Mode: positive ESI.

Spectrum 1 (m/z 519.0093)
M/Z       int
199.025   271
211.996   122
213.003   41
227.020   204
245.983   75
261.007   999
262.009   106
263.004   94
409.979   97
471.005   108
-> Unassigned. Eluted at 10.6 min.

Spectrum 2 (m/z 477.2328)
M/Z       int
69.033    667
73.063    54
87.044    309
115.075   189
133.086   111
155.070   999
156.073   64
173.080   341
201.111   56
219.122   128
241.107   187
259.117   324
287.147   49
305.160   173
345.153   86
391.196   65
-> The ion is C22H37O11+. Likely class: Carboxylic acids and derivatives. Eluted at 9.3 min.
Fragment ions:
  391.196: C18H31O9+ loss of C4H6O2
  345.153: C16H25O8+
  287.147: C14H23O6+
  259.117: C12H19O6+
  241.107: C12H17O5+
  219.122: C10H19O5+
  201.111: C10H17O4+
  173.080: C8H13O4+
  155.070: C8H11O3+
  133.086: C6H13O3+
  115.075: C6H11O2+
  87.044: C4H7O2+
  69.033: C4H5O+

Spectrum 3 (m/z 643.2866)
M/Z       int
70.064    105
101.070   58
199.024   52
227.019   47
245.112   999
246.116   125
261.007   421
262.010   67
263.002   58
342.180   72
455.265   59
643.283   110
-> Formula only (level 4): C32H40F2N6O4S, [M+H]+. Eluted at 8.3 min.
Fragment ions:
  643.283: C32H41F2N6O4S+ (precursor)
  101.070: C4H9N2O+
  70.064: C4H8N+

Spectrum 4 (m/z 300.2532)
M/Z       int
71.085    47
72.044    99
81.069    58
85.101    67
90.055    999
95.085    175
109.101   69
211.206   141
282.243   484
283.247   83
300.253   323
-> C17H34NO3+; most likely C17H33NO3 as [M+H]+. No structure assigned. Likely class: Carboxylic acids and derivatives. Eluted at 12.2 min.
Fragment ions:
  300.253: C17H34NO3+ (precursor)
  282.243: C17H32NO2+ loss of H2O
  211.206: C14H27O+ loss of C3H7NO2
  109.101: C8H13+
  95.085: C7H11+
  90.055: C3H8NO2+
  85.101: C6H13+
  81.069: C6H9+
  72.044: C3H6NO+
  71.085: C5H11+
Candidates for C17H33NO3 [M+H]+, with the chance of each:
  3-(tetradecanoylamino)propanoic acid, CCCCCCCCCCCCCC(=O)NCCC(=O)O (38%)
  something else (62%)

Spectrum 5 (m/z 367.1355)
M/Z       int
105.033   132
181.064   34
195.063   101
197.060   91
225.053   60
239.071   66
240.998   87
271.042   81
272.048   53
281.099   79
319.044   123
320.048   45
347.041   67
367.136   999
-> The ion is C16H24NaO8+. Eluted at 8.0 min.
Fragment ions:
  367.136: C16H24NaO8+ (precursor)
  281.099: C12H18NaO6+ loss of C4H6O2
  271.042: C9H12NaO8+ loss of C7H12
  225.053: C14H9O3+
  195.063: C8H12NaO4+
  181.064: C13H9O+
  105.033: C7H5O+

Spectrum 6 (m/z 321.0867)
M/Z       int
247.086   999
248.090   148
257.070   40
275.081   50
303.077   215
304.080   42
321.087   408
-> C18H13N2O4+; most likely C18H12N2O4 as [M+H]+. No structure assigned. Eluted at 7.7 min.
Fragment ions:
  321.087: C18H13N2O4+ (precursor)
  303.077: C18H11N2O3+ loss of H2O
  275.081: C17H11N2O2+ loss of CH2O2
  257.070: C17H9N2O+ loss of CH2O2 + H2O
  247.086: C16H11N2O+ loss of C2H2O3

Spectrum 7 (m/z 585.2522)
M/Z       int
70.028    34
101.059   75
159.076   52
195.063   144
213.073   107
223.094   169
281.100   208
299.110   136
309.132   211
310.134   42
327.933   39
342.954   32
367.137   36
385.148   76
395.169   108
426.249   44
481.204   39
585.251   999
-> C26H42NaO13+; most likely C26H42O13 as [M+Na]+. No structure assigned. Likely class: Carboxylic acids and derivatives. Eluted at 10.2 min.
Fragment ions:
  585.251: C26H42NaO13+ (precursor)
  395.169: C20H27O8+
  385.148: C18H25O9+
  367.137: C18H23O8+
  309.132: C16H21O6+
  281.100: C14H17O6+
  223.094: C10H16NaO4+
  213.073: C8H14NaO5+
  195.063: C8H12NaO4+
  101.059: C5H9O2+
Candidates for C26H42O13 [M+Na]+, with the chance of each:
  CCOC(=O)CC(C)OC(=O)CC(C)OC(=O)CC(C)OC(=O)CC(C)OC(=O)CC(C)OC(=O)CC(C)O (in silico) (15%)
  something else (85%)

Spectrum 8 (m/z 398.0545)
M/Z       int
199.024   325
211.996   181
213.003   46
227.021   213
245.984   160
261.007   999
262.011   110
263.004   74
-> Not annotated. Eluted at 10.8 min.

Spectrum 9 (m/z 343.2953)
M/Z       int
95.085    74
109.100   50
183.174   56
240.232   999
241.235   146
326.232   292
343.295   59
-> The ion is C19H39N2O3+. Likely class: Carboxylic acids and derivatives. Eluted at 9.1 min.
Fragment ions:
  343.295: C19H39N2O3+ (precursor)
  240.232: C15H30NO+
  183.174: C12H23O+
  95.085: C7H11+

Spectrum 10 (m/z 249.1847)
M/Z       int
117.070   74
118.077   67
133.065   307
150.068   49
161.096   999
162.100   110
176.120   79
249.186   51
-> The ion is C16H25O2+. Likely class: Organooxygen compounds. Eluted at 11.3 min.
Fragment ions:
  249.186: C16H25O2+ (precursor)
  161.096: C11H13O+ loss of C5H12O
  133.065: C9H9O+
  117.070: C9H9+

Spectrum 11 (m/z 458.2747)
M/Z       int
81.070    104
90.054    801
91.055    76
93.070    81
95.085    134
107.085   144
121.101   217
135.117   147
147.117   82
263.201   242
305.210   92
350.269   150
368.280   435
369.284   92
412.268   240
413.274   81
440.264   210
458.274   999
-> C23H40NO8+; most likely C23H39NO8 as [M+H]+. No structure assigned. Eluted at 9.0 min.
Fragment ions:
  458.274: C23H40NO8+ (precursor)
  440.264: C23H38NO7+ loss of H2O
  412.268: C22H38NO6+ loss of CH2O2
  368.280: C21H38NO4+ loss of C2H2O4
  350.269: C21H36NO3+
  305.210: C19H29O3+
  263.201: C17H27O2+
  147.117: C11H15+
  135.117: C10H15+
  121.101: C9H13+
  107.085: C8H11+
  95.085: C7H11+
  93.070: C7H9+
  90.054: C3H8NO2+
  81.070: C6H9+

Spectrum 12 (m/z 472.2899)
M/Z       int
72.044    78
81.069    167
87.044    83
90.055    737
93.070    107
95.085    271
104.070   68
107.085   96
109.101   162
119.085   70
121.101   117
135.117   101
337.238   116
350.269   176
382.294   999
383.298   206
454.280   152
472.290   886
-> The ion is C24H42NO8+. Likely class: Carboxylic acids and derivatives. Eluted at 9.3 min.
Fragment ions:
  472.290: C24H42NO8+ (precursor)
  454.280: C24H40NO7+ loss of H2O
  382.294: C22H40NO4+ loss of C2H2O4
  350.269: C21H36NO3+
  337.238: C20H33O4+
  135.117: C10H15+
  121.101: C9H13+
  119.085: C9H11+
  109.101: C8H13+
  107.085: C8H11+
  104.070: C4H10NO2+
  95.085: C7H11+
  93.070: C7H9+
  90.055: C3H8NO2+
  87.044: C4H7O2+
  81.069: C6H9+
  72.044: C3H6NO+

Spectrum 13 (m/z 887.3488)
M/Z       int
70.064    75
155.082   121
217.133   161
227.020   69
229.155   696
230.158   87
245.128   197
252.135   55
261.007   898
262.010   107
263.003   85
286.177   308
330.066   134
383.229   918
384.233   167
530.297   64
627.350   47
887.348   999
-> No annotation. Eluted at 8.1 min.

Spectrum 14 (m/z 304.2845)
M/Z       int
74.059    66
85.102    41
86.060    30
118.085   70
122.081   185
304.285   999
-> The ion is C17H38NO3+. Eluted at 9.9 min.
Fragment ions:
  304.285: C17H38NO3+ (precursor)
  122.081: C4H12NO3+
  118.085: C5H12NO2+
  86.060: C4H8NO+
  85.102: C6H13+
  74.059: C3H8NO+

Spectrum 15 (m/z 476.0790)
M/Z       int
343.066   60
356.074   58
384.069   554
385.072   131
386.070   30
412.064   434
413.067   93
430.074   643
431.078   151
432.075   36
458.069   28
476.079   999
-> Unknown. Eluted at 7.9 min.

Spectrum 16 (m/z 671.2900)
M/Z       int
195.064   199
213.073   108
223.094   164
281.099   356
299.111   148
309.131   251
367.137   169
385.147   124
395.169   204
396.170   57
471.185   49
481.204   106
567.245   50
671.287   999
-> C30H48NaO15+; most likely C30H48O15 as [M+Na]+. No structure assigned. Likely class: Carboxylic acids and derivatives. Eluted at 10.9 min.
Fragment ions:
  671.287: C30H48NaO15+ (precursor)
  471.185: C22H31O11+
  395.169: C20H27O8+
  367.137: C18H23O8+
  299.111: C14H19O7+
  281.099: C12H18NaO6+
  223.094: C10H16NaO4+
  213.073: C8H14NaO5+
  195.064: C10H11O4+

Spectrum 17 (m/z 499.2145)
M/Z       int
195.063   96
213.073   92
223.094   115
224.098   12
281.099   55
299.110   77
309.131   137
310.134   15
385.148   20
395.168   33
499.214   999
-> C22H36NaO11+; most likely C22H36O11 as [M+Na]+. No structure assigned. Likely class: Carboxylic acids and derivatives. Eluted at 9.3 min.
Fragment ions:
  499.214: C22H36NaO11+ (precursor)
  385.148: C18H25O9+
  299.110: C12H20NaO7+
  281.099: C12H18NaO6+
  223.094: C10H16NaO4+
  213.073: C8H14NaO5+
  195.063: C8H12NaO4+
Candidates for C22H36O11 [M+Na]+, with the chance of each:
  CCOC(=O)CC(C)OC(=O)CC(C)OC(=O)CC(C)OC(=O)CC(C)OC(=O)CC(C)O (in silico) (20%)
  something else (80%)

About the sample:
Organism: Burkholderia cenocepacia
Acquired on: impact II
This injection: genotype: wild type; medium: M9 minimal medium; extract: C18 SPE; strain: J2315; method: positive mode, impact II
Title: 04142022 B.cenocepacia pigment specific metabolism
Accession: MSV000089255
